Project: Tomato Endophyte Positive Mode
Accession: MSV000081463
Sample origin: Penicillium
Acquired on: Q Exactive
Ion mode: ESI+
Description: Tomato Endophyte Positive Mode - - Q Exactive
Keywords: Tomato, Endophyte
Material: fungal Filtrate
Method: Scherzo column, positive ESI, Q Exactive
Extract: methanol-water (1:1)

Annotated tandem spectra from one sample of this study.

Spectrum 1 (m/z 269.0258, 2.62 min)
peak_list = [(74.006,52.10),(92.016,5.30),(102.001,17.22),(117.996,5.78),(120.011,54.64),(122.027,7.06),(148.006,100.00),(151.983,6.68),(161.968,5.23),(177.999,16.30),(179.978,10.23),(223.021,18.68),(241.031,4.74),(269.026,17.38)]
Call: Likely formula C7H12N2O5S2 ([M+H]+, ion C7H13N2O5S2+). Class: Carboxylic acids and derivatives. Confidence 1.00.
Candidates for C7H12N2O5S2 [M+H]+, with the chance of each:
- NC(CSSCC(NC=O)C(=O)O)C(=O)O (in silico) 0.16
- none of these 0.84
Annotated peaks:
- 74.006 C2H4NS+
- 92.016 C2H6NOS+
- 102.001 C3H4NOS+
- 117.996 C3H4NO2S+
- 120.011 C3H6NO2S+
- 122.027 C3H8NO2S+
- 148.006 C4H6NO3S+
- 151.983 C3H6NO2S2+
- 161.968 C4H4NO2S2+
- 177.999 C5H8NO2S2+
- 179.978 C4H6NO3S2+
- 223.021 C6H11N2O3S2+
- 241.031 C6H13N2O4S2+
- 269.026 C7H13N2O5S2+ precursor

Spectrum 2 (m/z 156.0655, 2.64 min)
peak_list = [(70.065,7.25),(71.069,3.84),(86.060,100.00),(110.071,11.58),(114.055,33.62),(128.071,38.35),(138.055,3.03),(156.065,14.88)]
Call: Composition C7H10NO3+; not identified further. Confidence 1.00.
Candidates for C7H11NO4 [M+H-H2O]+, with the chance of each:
- Oxaceprol, CC(=O)N1CC(O)CC1C(=O)O 0.30
- none of these 0.70
Annotated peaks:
- 70.065 C4H8N+
- 86.060 C4H8NO+
- 114.055 C5H8NO2+
- 128.071 C6H10NO2+
- 156.065 C7H10NO3+ precursor

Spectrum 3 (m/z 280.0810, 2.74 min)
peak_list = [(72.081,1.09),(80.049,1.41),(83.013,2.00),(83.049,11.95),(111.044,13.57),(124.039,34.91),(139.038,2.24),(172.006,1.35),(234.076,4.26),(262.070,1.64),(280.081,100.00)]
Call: Ion C13H14NO6+; neutral C13H13NO6, RDBE 8; structure open.
Annotated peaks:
- 80.049 C5H6N+
- 83.013 C4H3O2+
- 83.049 C5H7O+
- 111.044 C6H7O2+
- 124.039 C6H6NO2+
- 139.038 C7H7O3+
- 234.076 C12H12NO4+
- 262.070 C13H12NO5+
- 280.081 C13H14NO6+ precursor

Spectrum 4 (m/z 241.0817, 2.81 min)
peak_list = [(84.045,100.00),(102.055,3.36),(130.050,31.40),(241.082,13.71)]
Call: Composition C10H13N2O5+; not identified further. Class: Carboxylic acids and derivatives. Confidence 0.99.
Annotated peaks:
- 84.045 C4H6NO+
- 130.050 C5H8NO3+
- 241.082 C10H13N2O5+ precursor

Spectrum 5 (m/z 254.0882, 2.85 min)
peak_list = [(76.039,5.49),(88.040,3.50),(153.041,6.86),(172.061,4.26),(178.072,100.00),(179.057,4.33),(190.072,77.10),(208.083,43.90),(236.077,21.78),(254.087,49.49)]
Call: Likely formula C9H11N5O4 ([M+H]+, ion C9H12N5O4+). Confidence 0.96.
Candidates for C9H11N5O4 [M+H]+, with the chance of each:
- O=C(O)C(CCO)Nc1nc2[nH]cnc2c(=O)[nH]1 (in silico) 0.12
- none of these 0.88
Annotated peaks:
- 76.039 C2H6NO2+
- 153.041 C5H5N4O2+
- 178.072 C7H8N5O+
- 179.057 C7H7N4O2+
- 190.072 C8H8N5O+
- 208.083 C8H10N5O2+
- 236.077 C9H10N5O3+
- 254.087 C9H12N5O4+ precursor

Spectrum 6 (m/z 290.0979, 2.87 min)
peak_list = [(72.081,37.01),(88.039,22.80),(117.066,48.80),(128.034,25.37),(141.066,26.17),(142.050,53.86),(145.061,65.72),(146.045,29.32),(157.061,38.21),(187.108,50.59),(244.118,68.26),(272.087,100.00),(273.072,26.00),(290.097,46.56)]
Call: Composition C10H16N3O7+; not identified further. Confidence 0.98.
Annotated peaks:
- 72.081 C4H10N+
- 88.039 C3H6NO2+
- 117.066 C4H9N2O2+
- 128.034 C5H6NO3+
- 141.066 C6H9N2O2+
- 142.050 C6H8NO3+
- 145.061 C5H9N2O3+
- 146.045 C5H8NO4+
- 157.061 C6H9N2O3+
- 187.108 C8H15N2O3+
- 272.087 C10H14N3O6+
- 273.072 C10H13N2O7+
- 290.097 C10H16N3O7+ precursor

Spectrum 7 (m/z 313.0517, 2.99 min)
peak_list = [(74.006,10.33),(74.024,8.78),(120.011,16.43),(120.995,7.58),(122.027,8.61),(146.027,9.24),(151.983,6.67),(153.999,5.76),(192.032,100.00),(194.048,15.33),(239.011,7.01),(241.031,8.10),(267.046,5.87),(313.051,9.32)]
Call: Likely formula C9H16N2O6S2 ([M+H]+, ion C9H17N2O6S2+). Class: Carboxylic acids and derivatives. Confidence 0.99.
Candidates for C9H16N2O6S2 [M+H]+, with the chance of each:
- CC(O)C(=O)NC(CSSCC(N)C(=O)O)C(=O)O (in silico) 0.22
- none of these 0.78
Annotated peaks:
- 74.006 C2H4NS+
- 74.024 C2H4NO2+
- 120.011 C3H6NO2S+
- 120.995 C3H5O3S+
- 122.027 C3H8NO2S+
- 146.027 C5H8NO2S+
- 151.983 C3H6NO2S2+
- 153.999 C3H8NO2S2+
- 192.032 C6H10NO4S+
- 194.048 C6H12NO4S+
- 241.031 C6H13N2O4S2+
- 267.046 C8H15N2O4S2+
- 313.051 C9H17N2O6S2+ precursor

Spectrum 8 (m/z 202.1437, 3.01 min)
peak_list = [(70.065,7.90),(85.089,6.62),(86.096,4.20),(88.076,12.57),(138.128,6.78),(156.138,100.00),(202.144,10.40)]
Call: Likely formula C10H19NO3 ([M+H]+, ion C10H20NO3+). Class: Carboxylic acids and derivatives. Confidence 0.99.
Candidates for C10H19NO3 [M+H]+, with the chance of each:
- CC(=O)C(C)NC(CC(C)C)C(=O)O (in silico) 0.08
- CCC(C)C(NC(C)C(C)=O)C(=O)O (in silico) 0.07
- none of these 0.85
Annotated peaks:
- 70.065 C4H8N+
- 86.096 C5H12N+
- 88.076 C4H10NO+
- 138.128 C9H16N+
- 156.138 C9H18NO+
- 202.144 C10H20NO3+ precursor

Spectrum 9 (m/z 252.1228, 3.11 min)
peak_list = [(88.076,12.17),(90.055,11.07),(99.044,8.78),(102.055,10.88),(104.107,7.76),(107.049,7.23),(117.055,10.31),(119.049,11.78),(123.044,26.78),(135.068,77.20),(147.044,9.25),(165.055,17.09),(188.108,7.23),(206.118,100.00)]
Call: Likely formula C13H17NO4 ([M+H]+, ion C13H18NO4+). Class: Carboxylic acids and derivatives. Confidence 0.98.
Candidates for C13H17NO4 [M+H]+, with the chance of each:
- CC(=O)C(C)NC(Cc1ccc(O)cc1)C(=O)O (in silico) 0.17
- CC(C)(C=O)NC(Cc1ccc(O)cc1)C(=O)O (in silico) 0.03
- none of these 0.80
Annotated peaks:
- 88.076 C4H10NO+
- 90.055 C3H8NO2+
- 99.044 C5H7O2+
- 102.055 C4H8NO2+
- 104.107 C5H14NO+
- 107.049 C7H7O+
- 117.055 C5H9O3+
- 119.049 C8H7O+
- 123.044 C7H7O2+
- 135.068 C8H9NO+•
- 147.044 C9H7O2+
- 165.055 C9H9O3+
- 206.118 C12H16NO2+

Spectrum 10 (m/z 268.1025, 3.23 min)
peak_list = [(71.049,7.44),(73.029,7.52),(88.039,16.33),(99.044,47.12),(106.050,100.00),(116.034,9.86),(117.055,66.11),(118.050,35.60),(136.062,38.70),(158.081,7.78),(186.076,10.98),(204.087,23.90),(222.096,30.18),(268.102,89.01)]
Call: Composition C9H18NO8+; not identified further. Class: Carboxylic acids and derivatives. Confidence 1.00.
Annotated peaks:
- 71.049 C4H7O+
- 73.029 C3H5O2+
- 88.039 C3H6NO2+
- 99.044 C5H7O2+
- 106.050 C3H8NO3+
- 116.034 C4H6NO3+
- 117.055 C5H9O3+
- 118.050 C4H8NO3+
- 158.081 C7H12NO3+
- 186.076 C8H12NO4+
- 204.087 C8H14NO5+
- 222.096 C8H16NO6+
- 268.102 C9H18NO8+ precursor

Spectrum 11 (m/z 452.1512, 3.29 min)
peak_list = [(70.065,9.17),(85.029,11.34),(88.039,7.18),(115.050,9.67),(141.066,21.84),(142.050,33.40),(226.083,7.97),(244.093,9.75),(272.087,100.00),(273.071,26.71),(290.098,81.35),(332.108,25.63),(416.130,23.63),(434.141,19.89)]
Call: Ion formula probably C16H26N3O12+. Confidence 0.89.
Annotated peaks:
- 70.065 C4H8N+
- 85.029 C4H5O2+
- 88.039 C3H6NO2+
- 115.050 C4H7N2O2+
- 141.066 C6H9N2O2+
- 142.050 C6H8NO3+
- 226.083 C9H12N3O4+
- 244.093 C9H14N3O5+
- 272.087 C10H14N3O6+
- 273.071 C10H13N2O7+
- 290.098 C10H16N3O7+
- 332.108 C12H18N3O8+
- 416.130 C16H22N3O10+
- 434.141 C16H24N3O11+

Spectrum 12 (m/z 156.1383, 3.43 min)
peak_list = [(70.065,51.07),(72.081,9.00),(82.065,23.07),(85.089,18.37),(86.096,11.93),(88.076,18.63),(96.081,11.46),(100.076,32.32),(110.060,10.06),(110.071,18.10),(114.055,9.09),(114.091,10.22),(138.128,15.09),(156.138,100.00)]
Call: Composition C9H18NO+; not identified further. Confidence 0.99.
Annotated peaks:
- 70.065 C4H8N+
- 72.081 C4H10N+
- 82.065 C5H8N+
- 86.096 C5H12N+
- 88.076 C4H10NO+
- 96.081 C6H10N+
- 100.076 C5H10NO+
- 114.091 C6H12NO+
- 138.128 C9H16N+
- 156.138 C9H18NO+ precursor

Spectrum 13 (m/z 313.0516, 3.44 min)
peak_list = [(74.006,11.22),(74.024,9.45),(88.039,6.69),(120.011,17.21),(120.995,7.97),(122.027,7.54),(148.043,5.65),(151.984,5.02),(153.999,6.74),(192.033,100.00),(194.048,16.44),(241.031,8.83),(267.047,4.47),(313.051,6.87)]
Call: Likely formula C9H16N2O6S2 ([M+H]+, ion C9H17N2O6S2+). Class: Carboxylic acids and derivatives. Confidence 0.99.
Candidates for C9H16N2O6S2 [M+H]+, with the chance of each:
- CC(O)C(=O)NC(CSSCC(N)C(=O)O)C(=O)O (in silico) 0.22
- none of these 0.78
Annotated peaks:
- 74.006 C2H4NS+
- 74.024 C2H4NO2+
- 88.039 C3H6NO2+
- 120.011 C3H6NO2S+
- 120.995 C3H5O3S+
- 122.027 C3H8NO2S+
- 148.043 C5H10NO2S+
- 151.984 C3H6NO2S2+
- 153.999 C3H8NO2S2+
- 192.033 C6H10NO4S+
- 194.048 C6H12NO4S+
- 241.031 C6H13N2O4S2+
- 267.047 C8H15N2O4S2+
- 313.051 C9H17N2O6S2+ precursor

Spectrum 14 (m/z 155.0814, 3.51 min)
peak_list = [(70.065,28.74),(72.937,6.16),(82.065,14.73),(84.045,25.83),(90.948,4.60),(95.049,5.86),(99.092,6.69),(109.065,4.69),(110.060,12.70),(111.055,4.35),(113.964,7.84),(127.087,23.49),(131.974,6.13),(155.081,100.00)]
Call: Composition C7H11N2O2+; not identified further. Confidence 1.00.
Annotated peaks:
- 70.065 C4H8N+
- 82.065 C5H8N+
- 84.045 C4H6NO+
- 95.049 C6H7O+
- 99.092 C5H11N2+
- 110.060 C6H8NO+
- 111.055 C5H7N2O+
- 127.087 C6H11N2O+
- 155.081 C7H11N2O2+ precursor

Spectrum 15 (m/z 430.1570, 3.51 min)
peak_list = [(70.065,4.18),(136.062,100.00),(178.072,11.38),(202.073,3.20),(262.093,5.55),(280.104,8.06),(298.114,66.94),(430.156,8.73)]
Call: Likely formula C16H23N5O9 ([M+H]+, ion C16H24N5O9+). Confidence 0.99.
Candidates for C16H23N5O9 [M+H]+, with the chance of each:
- OCC1OC(Nc2ncnc3c2ncn3C2OC(CO)C(O)C2O)C(O)C(O)C1O (in silico) 0.10
- N=C1N=CN=C2N(C3OC(CO)C(O)C3O)C=NC12C1OC(CO)C(O)C(O)C1O 0.07
- O=C(CNc1ncnc2c1ncn2C1OC(CO)C(O)C1O)C(O)C(O)C(O)CO (in silico) 0.03
- none of these 0.80
Annotated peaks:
- 70.065 C4H8N+
- 136.062 C5H6N5+
- 178.072 C7H8N5O+
- 430.156 C16H24N5O9+ precursor

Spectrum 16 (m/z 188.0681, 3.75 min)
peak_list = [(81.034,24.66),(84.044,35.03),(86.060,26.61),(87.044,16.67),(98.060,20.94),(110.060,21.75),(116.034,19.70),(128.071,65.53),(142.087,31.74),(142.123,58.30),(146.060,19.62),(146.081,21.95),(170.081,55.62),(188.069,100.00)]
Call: Composition C9H11NNaO2+; not identified further. This ion alone may not settle the call. Confidence 0.93.
Annotated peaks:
- 81.034 C5H5O+
- 84.044 C4H6NO+
- 86.060 C4H8NO+
- 87.044 C4H7O2+
- 98.060 C5H8NO+
- 110.060 C6H8NO+
- 128.071 C6H10NO2+
- 146.060 C9H8NO+
- 188.069 C9H11NNaO2+ precursor

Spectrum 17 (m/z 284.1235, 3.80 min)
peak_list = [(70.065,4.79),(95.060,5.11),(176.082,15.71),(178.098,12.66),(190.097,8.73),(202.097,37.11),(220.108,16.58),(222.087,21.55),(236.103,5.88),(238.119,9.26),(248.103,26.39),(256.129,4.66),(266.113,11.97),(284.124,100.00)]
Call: Likely formula C12H17N3O5 ([M+H]+, ion C12H18N3O5+). Confidence 0.75.
Annotated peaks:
- 70.065 C4H8N+
- 95.060 C5H7N2+
- 176.082 C9H10N3O+
- 178.098 C9H12N3O+
- 190.097 C10H12N3O+
- 202.097 C11H12N3O+
- 220.108 C11H14N3O2+
- 222.087 C10H12N3O3+
- 236.103 C11H14N3O3+
- 238.119 C11H16N3O3+
- 248.103 C12H14N3O3+
- 256.129 C11H18N3O4+
- 266.113 C12H16N3O4+
- 284.124 C12H18N3O5+ precursor

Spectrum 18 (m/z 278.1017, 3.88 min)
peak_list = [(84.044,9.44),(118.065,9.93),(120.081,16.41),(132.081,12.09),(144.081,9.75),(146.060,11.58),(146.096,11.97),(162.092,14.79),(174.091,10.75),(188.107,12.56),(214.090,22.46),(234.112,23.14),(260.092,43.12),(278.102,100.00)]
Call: Composition C14H16NO5+; not identified further. Confidence 1.00.
Candidates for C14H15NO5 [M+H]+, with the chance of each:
- CCCC1(O)C(=O)OCc2c1cc1n(c2=O)CCC1=O 0.09
- CCC1(O)CC(=O)OCc2c1cc1n(c2=O)CCC1=O 0.04
- CCC1(O)C(=O)OCc2c1cc1n(c2=O)CCCC1=O (in silico) 0.03
- none of these 0.84
Annotated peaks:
- 84.044 C4H6NO+
- 118.065 C8H8N+
- 120.081 C8H10N+
- 132.081 C9H10N+
- 144.081 C10H10N+
- 146.060 C9H8NO+
- 146.096 C10H12N+
- 162.092 C10H12NO+
- 174.091 C11H12NO+
- 188.107 C12H14NO+
- 234.112 C13H16NO3+
- 260.092 C14H14NO4+
- 278.102 C14H16NO5+ precursor

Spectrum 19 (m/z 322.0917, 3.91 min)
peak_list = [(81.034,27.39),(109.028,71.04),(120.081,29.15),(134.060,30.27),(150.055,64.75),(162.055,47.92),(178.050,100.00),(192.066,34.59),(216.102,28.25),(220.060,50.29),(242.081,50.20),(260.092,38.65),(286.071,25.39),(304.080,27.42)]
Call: Composition C15H16NO7+; not identified further. Confidence 0.99.
Annotated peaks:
- 81.034 C5H5O+
- 109.028 C6H5O2+
- 120.081 C8H10N+
- 134.060 C8H8NO+
- 150.055 C8H8NO2+
- 162.055 C9H8NO2+
- 178.050 C9H8NO3+
- 192.066 C10H10NO3+
- 216.102 C13H14NO2+
- 220.060 C11H10NO4+
- 242.081 C14H12NO3+
- 260.092 C14H14NO4+
- 286.071 C15H12NO5+

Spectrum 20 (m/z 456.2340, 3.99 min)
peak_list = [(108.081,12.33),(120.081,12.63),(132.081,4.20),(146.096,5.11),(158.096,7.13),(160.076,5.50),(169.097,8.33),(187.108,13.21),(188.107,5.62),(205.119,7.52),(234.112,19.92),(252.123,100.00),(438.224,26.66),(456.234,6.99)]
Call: Ion formula probably C21H34N3O8+. Confidence 0.69.
Annotated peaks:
- 108.081 C7H10N+
- 120.081 C8H10N+
- 132.081 C9H10N+
- 146.096 C10H12N+
- 158.096 C11H12N+
- 160.076 C10H10NO+
- 169.097 C8H13N2O2+
- 187.108 C8H15N2O3+
- 188.107 C12H14NO+
- 205.119 C8H17N2O4+
- 234.112 C13H16NO3+
- 252.123 C13H18NO4+
- 438.224 C21H32N3O7+
- 456.234 C21H34N3O8+ precursor

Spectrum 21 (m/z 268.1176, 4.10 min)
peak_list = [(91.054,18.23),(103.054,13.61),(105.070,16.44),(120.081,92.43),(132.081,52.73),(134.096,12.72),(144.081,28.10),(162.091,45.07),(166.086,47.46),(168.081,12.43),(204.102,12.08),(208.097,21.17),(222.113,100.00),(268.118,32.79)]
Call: Likely formula C13H17NO5 ([M+H]+, ion C13H18NO5+). Class: Carboxylic acids and derivatives. Confidence 0.95.
Annotated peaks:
- 91.054 C7H7+
- 103.054 C8H7+
- 105.070 C8H9+
- 120.081 C8H10N+
- 132.081 C9H10N+
- 134.096 C9H12N+
- 144.081 C10H10N+
- 162.091 C10H12NO+
- 166.086 C9H12NO2+
- 168.081 C12H10N+
- 204.102 C12H14NO2+
- 208.097 C11H14NO3+
- 222.113 C12H16NO3+
- 268.118 C13H18NO5+ precursor

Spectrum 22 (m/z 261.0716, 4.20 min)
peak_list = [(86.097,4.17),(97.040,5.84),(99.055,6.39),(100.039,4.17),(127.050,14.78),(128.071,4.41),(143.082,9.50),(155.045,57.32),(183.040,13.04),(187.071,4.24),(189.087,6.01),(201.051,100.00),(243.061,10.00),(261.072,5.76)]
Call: Likely formula C9H12N2O7 ([M+H]+, ion C9H13N2O7+). Class: Carboxylic acids and derivatives. Confidence 0.87.
Candidates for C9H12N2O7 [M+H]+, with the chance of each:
- Anhydroaspergillomarasmine B, O=C(O)CC(C(=O)O)N1CC(C(=O)O)NCC1=O 0.15
- none of these 0.85
Annotated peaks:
- 97.040 C4H5N2O+
- 99.055 C4H7N2O+
- 100.039 C4H6NO2+
- 127.050 C5H7N2O2+
- 128.071 C6H10NO2+
- 143.082 C6H11N2O2+
- 155.045 C6H7N2O3+
- 183.040 C7H7N2O4+
- 187.071 C7H11N2O4+
- 189.087 C7H13N2O4+
- 201.051 C7H9N2O5+
- 243.061 C9H11N2O6+
- 261.072 C9H13N2O7+ precursor

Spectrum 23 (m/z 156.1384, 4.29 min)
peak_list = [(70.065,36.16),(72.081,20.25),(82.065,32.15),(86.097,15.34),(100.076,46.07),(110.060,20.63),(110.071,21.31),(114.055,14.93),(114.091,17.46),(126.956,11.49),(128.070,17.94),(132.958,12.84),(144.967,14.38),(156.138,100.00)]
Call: Composition C9H18NO+; not identified further. Confidence 0.99.
Annotated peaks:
- 70.065 C4H8N+
- 72.081 C4H10N+
- 82.065 C5H8N+
- 86.097 C5H12N+
- 100.076 C5H10NO+
- 114.091 C6H12NO+
- 156.138 C9H18NO+ precursor

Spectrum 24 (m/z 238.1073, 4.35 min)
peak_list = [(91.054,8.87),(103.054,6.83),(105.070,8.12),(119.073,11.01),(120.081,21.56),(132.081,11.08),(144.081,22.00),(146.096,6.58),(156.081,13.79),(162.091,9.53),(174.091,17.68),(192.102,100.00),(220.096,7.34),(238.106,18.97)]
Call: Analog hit: a known compound | O=C(O)C(Cc1ccccc1)NCC(O)CO | [M+H]+ | delta -2.0157 | -H2. Likely C12H15NO4, observed as [M+H]+. The formula is firmer than the structure.
Annotated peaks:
- 91.054 C7H7+
- 103.054 C8H7+
- 105.070 C8H9+
- 120.081 C8H10N+
- 132.081 C9H10N+
- 144.081 C10H10N+
- 146.096 C10H12N+
- 156.081 C11H10N+
- 174.091 C11H12NO+
- 192.102 C11H14NO2+
- 220.096 C12H14NO3+
- 238.106 C12H16NO4+ precursor

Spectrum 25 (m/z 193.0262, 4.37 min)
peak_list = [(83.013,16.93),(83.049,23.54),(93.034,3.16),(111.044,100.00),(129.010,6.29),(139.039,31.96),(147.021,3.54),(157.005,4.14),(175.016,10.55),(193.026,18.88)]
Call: Likely formula C7H9ClO4 ([M+H]+, ion C7H10ClO4+). Confidence 0.94.
Candidates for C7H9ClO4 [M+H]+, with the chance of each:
- 6-chloro-4,5-dihydroxy-2-(hydroxymethyl)cyclohex-2-en-1-one, O=C1C(CO)=CC(O)C(O)C1Cl 0.04
- O=C1C=C(CO)C(O)C(O)C1Cl (in silico) 0.03
- O=CC1=CC(O)C(O)C(O)C1Cl (in silico) 0.03
- none of these 0.90
Annotated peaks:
- 83.013 C4H3O2+
- 83.049 C5H7O+
- 111.044 C6H7O2+
- 129.010 C6H6ClO+
- 139.039 C7H7O3+
- 157.005 C7H6ClO2+
- 175.016 C7H8ClO3+
- 193.026 C7H10ClO4+ precursor

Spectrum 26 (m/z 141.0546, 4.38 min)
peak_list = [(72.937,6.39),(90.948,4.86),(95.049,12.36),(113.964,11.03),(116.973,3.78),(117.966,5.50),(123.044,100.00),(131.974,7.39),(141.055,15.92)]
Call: Composition C7H9O3+; not identified further. Possibly formed in the source. Confidence 0.96.
Annotated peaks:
- 95.049 C6H7O+
- 123.044 C7H7O2+
- 141.055 C7H9O3+ precursor

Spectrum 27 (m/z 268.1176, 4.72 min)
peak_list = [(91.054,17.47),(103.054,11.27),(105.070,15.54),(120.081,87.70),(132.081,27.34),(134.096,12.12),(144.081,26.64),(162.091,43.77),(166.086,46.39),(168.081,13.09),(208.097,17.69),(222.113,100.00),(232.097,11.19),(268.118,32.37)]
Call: Likely formula C13H17NO5 ([M+H]+, ion C13H18NO5+). Class: Carboxylic acids and derivatives. Confidence 0.95.
Annotated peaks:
- 91.054 C7H7+
- 103.054 C8H7+
- 105.070 C8H9+
- 120.081 C8H10N+
- 132.081 C9H10N+
- 134.096 C9H12N+
- 144.081 C10H10N+
- 162.091 C10H12NO+
- 166.086 C9H12NO2+
- 168.081 C12H10N+
- 208.097 C11H14NO3+
- 222.113 C12H16NO3+
- 232.097 C13H14NO3+
- 268.118 C13H18NO5+ precursor

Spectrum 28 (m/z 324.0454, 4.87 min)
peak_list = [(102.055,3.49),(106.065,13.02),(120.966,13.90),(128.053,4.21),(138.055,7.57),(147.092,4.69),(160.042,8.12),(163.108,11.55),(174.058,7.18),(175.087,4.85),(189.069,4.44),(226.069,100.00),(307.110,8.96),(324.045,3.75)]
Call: Likely formula C8H16NO9P ([M+Na]+, ion C8H16NNaO9P+). Confidence 0.91.
Candidates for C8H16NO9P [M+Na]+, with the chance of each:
- N-Acetyl-glucosamine 1-phosphate, CC(=O)NC1C(OP(=O)(O)O)OC(CO)C(O)C1O 0.23
- none of these 0.77
Annotated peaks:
- 106.065 C7H8N+
- 138.055 C7H8NO2+
- 226.069 C8H13NNaO5+
- 324.045 C8H16NNaO9P+ precursor

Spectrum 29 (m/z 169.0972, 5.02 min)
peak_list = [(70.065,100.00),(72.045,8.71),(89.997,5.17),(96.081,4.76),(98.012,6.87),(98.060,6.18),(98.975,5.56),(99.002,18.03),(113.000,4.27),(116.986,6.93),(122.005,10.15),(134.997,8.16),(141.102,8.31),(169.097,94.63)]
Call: Likely formula C8H12N2O2 ([M+H]+, ion C8H13N2O2+). Class: Carboxylic acids and derivatives. Confidence 0.96.
Candidates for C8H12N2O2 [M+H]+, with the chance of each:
- Cyclo(-Ala-Pro), CC1N=C(O)C2CCCN2C1=O 0.49
- none of these 0.51
Annotated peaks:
- 70.065 C4H8N+
- 72.045 C3H6NO+
- 96.081 C6H10N+
- 98.060 C5H8NO+
- 141.102 C7H13N2O+
- 169.097 C8H13N2O2+ precursor

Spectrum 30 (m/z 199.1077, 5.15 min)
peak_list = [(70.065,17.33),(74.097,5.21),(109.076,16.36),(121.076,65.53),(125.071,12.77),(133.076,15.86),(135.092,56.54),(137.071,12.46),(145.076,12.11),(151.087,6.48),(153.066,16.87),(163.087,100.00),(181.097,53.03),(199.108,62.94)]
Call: Likely formula C9H14N2O3 ([M+H]+, ion C9H15N2O3+). Class: Diazines. Confidence 0.98.
Candidates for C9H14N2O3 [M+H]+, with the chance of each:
- 2-Methyl-3-(2',3',4'-trihydroxybutyl)pyrazine, Cc1nccnc1CC(O)C(O)CO 0.26
- 4-(6-methylpyrazin-2-yl)butane-1,2,3-triol, Cc1cncc(CC(O)C(O)CO)n1 0.22
- none of these 0.52
Annotated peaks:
- 70.065 C4H8N+
- 74.097 C4H12N+
- 109.076 C6H9N2+
- 121.076 C7H9N2+
- 125.071 C6H9N2O+
- 133.076 C8H9N2+
- 135.092 C8H11N2+
- 137.071 C7H9N2O+
- 145.076 C9H9N2+
- 151.087 C8H11N2O+
- 153.066 C7H9N2O2+
- 163.087 C9H11N2O+
- 181.097 C9H13N2O2+
- 199.108 C9H15N2O3+ precursor

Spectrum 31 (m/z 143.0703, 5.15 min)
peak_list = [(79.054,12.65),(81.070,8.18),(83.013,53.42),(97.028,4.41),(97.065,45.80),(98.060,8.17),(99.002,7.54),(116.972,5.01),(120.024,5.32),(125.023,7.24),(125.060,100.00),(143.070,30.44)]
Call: Likely formula C7H10O3 ([M+H]+, ion C7H11O3+). Confidence 0.95.
Candidates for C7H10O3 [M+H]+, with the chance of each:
- 4-hydroxy-2,5-dimethyl-2,3-dihydropyran-6-one, CC1=C(O)CC(C)OC1=O 0.09
- 2-methyl-3,4-dihydro-2H-pyran-5-carboxylic acid, CC1CCC(C(=O)O)=CO1 0.04
- 3-(hydroxymethylidene)-6-methyloxan-2-one, CC1CCC(=CO)C(=O)O1 0.03
- none of these 0.84
Annotated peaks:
- 79.054 C6H7+
- 81.070 C6H9+
- 83.013 C4H3O2+
- 97.028 C5H5O2+
- 97.065 C6H9O+
- 125.060 C7H9O2+
- 143.070 C7H11O3+ precursor

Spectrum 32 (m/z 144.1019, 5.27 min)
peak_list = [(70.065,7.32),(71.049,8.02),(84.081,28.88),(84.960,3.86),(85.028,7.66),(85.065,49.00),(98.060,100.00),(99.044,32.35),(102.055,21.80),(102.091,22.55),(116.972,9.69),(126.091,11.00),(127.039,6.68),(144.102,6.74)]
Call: Composition C7H14NO2+; not identified further. Confidence 0.99.
Annotated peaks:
- 70.065 C4H8N+
- 71.049 C4H7O+
- 84.081 C5H10N+
- 85.028 C4H5O2+
- 85.065 C5H9O+
- 98.060 C5H8NO+
- 99.044 C5H7O2+
- 102.055 C4H8NO2+
- 102.091 C5H12NO+
- 126.091 C7H12NO+
- 144.102 C7H14NO2+ precursor

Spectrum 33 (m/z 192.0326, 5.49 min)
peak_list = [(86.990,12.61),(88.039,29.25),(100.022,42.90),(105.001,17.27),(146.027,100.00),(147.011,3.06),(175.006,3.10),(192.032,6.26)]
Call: Likely formula C6H9NO4S ([M+H]+, ion C6H10NO4S+). Class: Carboxylic acids and derivatives. Confidence 0.99.
Candidates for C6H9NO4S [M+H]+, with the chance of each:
- 2-methyl-1,3-thiazolidine-2,4-dicarboxylic acid, CC1(C(=O)O)NC(C(=O)O)CS1 0.50
- 2-(carboxymethyl)-1,3-thiazolidine-4-carboxylic acid, O=C(O)CC1NC(C(=O)O)CS1 0.08
- 2-methyl-1,3-thiazolidine-2,5-dicarboxylic acid, CC1(C(=O)O)NCC(C(=O)O)S1 0.05
- thiomorpholine-3,5-dicarboxylic acid, O=C(O)C1CSCC(C(=O)O)N1 0.04
- none of these 0.33
Annotated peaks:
- 86.990 C3H3OS+
- 88.039 C3H6NO2+
- 100.022 C4H6NS+
- 105.001 C3H5O2S+
- 146.027 C5H8NO2S+
- 192.032 C6H10NO4S+ precursor
